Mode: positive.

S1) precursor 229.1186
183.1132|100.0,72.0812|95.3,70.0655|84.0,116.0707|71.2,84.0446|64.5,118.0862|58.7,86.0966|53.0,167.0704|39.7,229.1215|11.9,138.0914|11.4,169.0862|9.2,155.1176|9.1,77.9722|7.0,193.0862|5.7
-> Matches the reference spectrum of Pyroglutamylvaline. Formula C10H16N2O4, ion [M+H]+, structure CC(C)C(NC(=O)C1CCC(=O)N1)C(=O)O. Observed at 0.6 min.
Annotated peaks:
- m/z 70.0655 C4H8N+ pyrrolinium (proline/pyrrolidine immonium)
- m/z 72.0812 C4H10N+ valine immonium
- m/z 84.0446 C4H6NO+
- m/z 86.0966 C5H12N+
- m/z 116.0707 C5H10NO2+
- m/z 118.0862 C5H12NO2+
- m/z 138.0914 C8H12NO+ (loss of C2H5NO3)
- m/z 155.1176 C8H15N2O+ (loss of C2H2O3)
- m/z 183.1132 C9H15N2O2+ (loss of CH2O2)

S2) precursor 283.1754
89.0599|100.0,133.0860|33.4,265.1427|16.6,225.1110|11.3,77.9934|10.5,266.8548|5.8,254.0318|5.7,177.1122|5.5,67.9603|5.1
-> [M+H]+ of C12H26O7: Hexaethylene glycol, OCCOCCOCCOCCOCCOCCO. Confidence 0.91. Observed at 1.5 min.
Chance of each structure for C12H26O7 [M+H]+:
- Hexaethylene glycol, OCCOCCOCCOCCOCCOCCO: 0.91
- other: 0.09
Annotated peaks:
- m/z 89.0599 C4H9O2+
- m/z 133.0860 C6H13O3+
- m/z 177.1122 C8H17O4+

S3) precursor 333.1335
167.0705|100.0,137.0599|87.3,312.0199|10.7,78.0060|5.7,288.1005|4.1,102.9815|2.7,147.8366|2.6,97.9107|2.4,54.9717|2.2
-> Composition C18H21O6+; not identified further. Confidence 0.92. Observed at 1.9 min.
Annotated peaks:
- m/z 137.0599 C8H9O2+
- m/z 167.0705 C9H11O3+

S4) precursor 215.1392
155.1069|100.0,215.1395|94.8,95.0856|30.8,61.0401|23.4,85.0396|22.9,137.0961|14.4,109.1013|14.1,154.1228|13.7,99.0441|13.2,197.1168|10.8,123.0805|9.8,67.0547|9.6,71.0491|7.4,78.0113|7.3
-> Likely formula C10H18N2O3 ([M+H]+, ion C10H19N2O3+). Confidence 0.93. Observed at 2.1 min.
Chance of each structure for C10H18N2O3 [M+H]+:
- Dethiobiotin, CC1NC(=O)NC1CCCCCC(=O)O: 0.33
- other: 0.67
Annotated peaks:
- m/z 67.0547 C5H7+
- m/z 71.0491 C4H7O+
- m/z 85.0396 C3H5N2O+
- m/z 95.0856 C7H11+
- m/z 99.0441 C5H7O2+
- m/z 109.1013 C8H13+
- m/z 123.0805 C8H11O+ (loss of C2H8N2O2)
- m/z 137.0961 C9H13O+ (loss of CH6N2O2)
- m/z 154.1228 C9H16NO+ (loss of CH3NO2)
- m/z 155.1069 C9H15O2+ (loss of CH4N2O)
- m/z 215.1395 C10H19N2O3+ precursor

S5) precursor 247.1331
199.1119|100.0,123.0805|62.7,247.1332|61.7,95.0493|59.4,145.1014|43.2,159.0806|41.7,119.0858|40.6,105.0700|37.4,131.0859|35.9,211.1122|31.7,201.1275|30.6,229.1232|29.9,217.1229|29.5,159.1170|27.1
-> Composition C15H19O3+; not identified further. Confidence 1.00. Observed at 2.4 min.
Annotated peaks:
- m/z 95.0493 C6H7O+
- m/z 105.0700 C8H9+
- m/z 119.0858 C9H11+
- m/z 123.0805 C8H11O+
- m/z 131.0859 C10H11+
- m/z 145.1014 C11H13+
- m/z 159.0806 C11H11O+ (loss of C4H8O2)
- m/z 159.1170 C12H15+ (loss of C3H4O3)
- m/z 199.1119 C14H15O+ (loss of CH4O2)
- m/z 201.1275 C14H17O+ (loss of CH2O2)
- m/z 211.1122 C15H15O+ (loss of 2 H2O)
- m/z 217.1229 C14H17O2+ (loss of CH2O)
- m/z 229.1232 C15H17O2+ (loss of H2O)
- m/z 247.1332 C15H19O3+ precursor

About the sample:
Organism: Homo sapiens
Mass spectrometer: Q Exactive
Material: skin swab
Title: Pharm vs Control Skin study
Keywords: Skin, Metabolomics, Drugs
Accession: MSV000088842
